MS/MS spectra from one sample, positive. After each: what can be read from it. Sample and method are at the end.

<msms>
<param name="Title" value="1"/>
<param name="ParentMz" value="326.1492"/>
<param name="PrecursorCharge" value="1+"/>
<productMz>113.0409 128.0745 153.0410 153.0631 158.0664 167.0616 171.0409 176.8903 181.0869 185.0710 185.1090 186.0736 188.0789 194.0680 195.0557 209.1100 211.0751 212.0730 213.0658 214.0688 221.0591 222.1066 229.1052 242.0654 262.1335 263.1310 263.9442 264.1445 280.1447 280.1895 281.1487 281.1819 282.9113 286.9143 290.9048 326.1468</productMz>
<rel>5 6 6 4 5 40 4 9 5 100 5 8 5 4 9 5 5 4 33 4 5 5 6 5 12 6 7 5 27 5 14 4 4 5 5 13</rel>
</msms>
C18H20N3O3+; most likely C18H19N3O3 as [M+H]+. No structure assigned. (p = 0.93). RT = 426 s.
Ranked candidates for C18H19N3O3 [M+H]+: CC(C)CC(NC(=O)c1cc2c(cn1)[nH]c1ccccc12)C(=O)O: 0.51 | CCC(C)C(NC(=O)c1cc2c(cn1)[nH]c1ccccc12)C(=O)O: 0.07 | not listed: 0.42
Peak formulas, by exact mass: 280.1447: C17H18N3O+ (loss of CH2O2) | 262.1335: C17H16N3+ (loss of CH2O2 + H2O) | 213.0658: C12H9N2O2+ (loss of C6H11NO) | 212.0730: C13H10NO2+ (loss of C5H10N2O) | 211.0751: C14H11O2+ (loss of C4H9N3O) | 209.1100: C14H13N2+ (loss of C4H7NO3) | 195.0557: C12H7N2O+ (loss of C6H13NO2) | 185.1090: C12H13N2+ (loss of C6H7NO3) | 185.0710: C11H9N2O+ (loss of C7H11NO2) | 181.0869: C10H13O3+ (loss of C8H7N3) | 167.0616: C11H7N2+ (loss of C7H13NO3)

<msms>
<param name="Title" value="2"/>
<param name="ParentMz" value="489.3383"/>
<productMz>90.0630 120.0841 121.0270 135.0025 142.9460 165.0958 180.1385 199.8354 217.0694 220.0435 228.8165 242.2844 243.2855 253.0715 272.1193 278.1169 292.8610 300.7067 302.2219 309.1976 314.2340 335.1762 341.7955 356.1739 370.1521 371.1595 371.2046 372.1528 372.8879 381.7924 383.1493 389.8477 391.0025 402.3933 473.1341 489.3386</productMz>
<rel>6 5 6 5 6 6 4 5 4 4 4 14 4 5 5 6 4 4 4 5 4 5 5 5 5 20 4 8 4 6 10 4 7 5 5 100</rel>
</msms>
No annotation. RT = 450 s

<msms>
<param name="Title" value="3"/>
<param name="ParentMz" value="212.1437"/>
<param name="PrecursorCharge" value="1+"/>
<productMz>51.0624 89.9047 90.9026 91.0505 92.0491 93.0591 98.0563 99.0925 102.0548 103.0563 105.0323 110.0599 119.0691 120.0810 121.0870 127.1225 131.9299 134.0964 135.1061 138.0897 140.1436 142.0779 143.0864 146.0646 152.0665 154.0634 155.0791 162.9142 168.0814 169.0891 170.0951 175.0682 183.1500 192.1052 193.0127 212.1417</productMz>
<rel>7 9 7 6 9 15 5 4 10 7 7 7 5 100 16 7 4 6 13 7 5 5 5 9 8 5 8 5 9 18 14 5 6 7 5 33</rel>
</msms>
C15H18N+; most likely C15H17N as [M+H]+. No structure assigned. (p = 0.98). RT = 471 s.
Ranked candidates for C15H17N [M+H]+: N-phenyl-4-propan-2-ylaniline, CC(C)c1ccc(Nc2ccccc2)cc1: 0.31 | not listed: 0.69
Peak formulas, by exact mass: 212.1417: C15H18N+ precursor | 170.0951: C12H12N+ (loss of C3H6) | 168.0814: C12H10N+ (loss of C3H8) | 143.0864: C11H11+ (loss of C4H7N) | 134.0964: C9H12N+ (loss of C6H6) | 120.0810: C8H10N+ (loss of C7H8) | 103.0563: C8H7+ (loss of C7H11N) | 92.0491: C6H6N+ (loss of C9H12)

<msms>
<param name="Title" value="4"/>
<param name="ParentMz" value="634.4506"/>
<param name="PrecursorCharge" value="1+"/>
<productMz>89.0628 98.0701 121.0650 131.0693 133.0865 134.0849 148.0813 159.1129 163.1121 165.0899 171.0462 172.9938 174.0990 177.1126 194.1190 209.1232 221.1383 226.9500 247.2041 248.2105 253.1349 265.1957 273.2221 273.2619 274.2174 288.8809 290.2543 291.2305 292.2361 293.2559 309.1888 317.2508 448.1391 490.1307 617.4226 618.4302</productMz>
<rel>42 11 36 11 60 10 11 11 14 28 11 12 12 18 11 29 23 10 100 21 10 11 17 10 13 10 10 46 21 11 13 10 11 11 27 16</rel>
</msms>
Nonoxynol-9, CCCCCCCCCc1ccc(OCCOCCOCCOCCOCCOCCOCCOCCOCCO)cc1 or a close isomer (C33H60O10, [M+NH4]+). (p = 0.92). RT = 474 s.
Ranked candidates for C33H60O10 [M+NH4]+: Nonoxynol-9, CCCCCCCCCc1ccc(OCCOCCOCCOCCOCCOCCOCCOCCOCCO)cc1: 0.50 | CCC(C)CCC(CC)c1ccc(OCCOCCOCCOCCOCCOCCOCCOCCOCCO)cc1: 0.07 | CCC(C)CC(C)(CC)c1ccc(OCCOCCOCCOCCOCCOCCOCCOCCOCCO)cc1: 0.06 | CCCCCCC(C)(C)c1ccc(OCCOCCOCCOCCOCCOCCOCCOCCOCCO)cc1: 0.05 | not listed: 0.32
Peak formulas, by exact mass: 618.4302: C32H60NO10+ (loss of CH4) | 617.4226: C33H61O10+ (loss of NH3) | 317.2508: C21H33O2+ | 291.2305: C19H31O2+ | 274.2174: C18H28NO+ | 273.2619: C20H33+ | 273.2221: C19H29O+ | 265.1957: C20H25+ | 247.2041: C17H27O+ | 221.1383: C10H21O5+ | 194.1190: C11H16NO2+ | 177.1126: C8H17O4+ | 172.9938: C2H5O9+ | 171.0462: C11H7O2+ | 165.0899: C10H13O2+ | 163.1121: C11H15O+ | 133.0865: C6H13O3+ | 131.0693: C6H11O3+ | 121.0650: C8H9O+

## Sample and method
Organism: Staphylococcus aureus
Mass spectrometer: maxis
Preparation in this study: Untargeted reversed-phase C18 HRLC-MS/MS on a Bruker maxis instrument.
Sample: medium: CA-MHB
Project: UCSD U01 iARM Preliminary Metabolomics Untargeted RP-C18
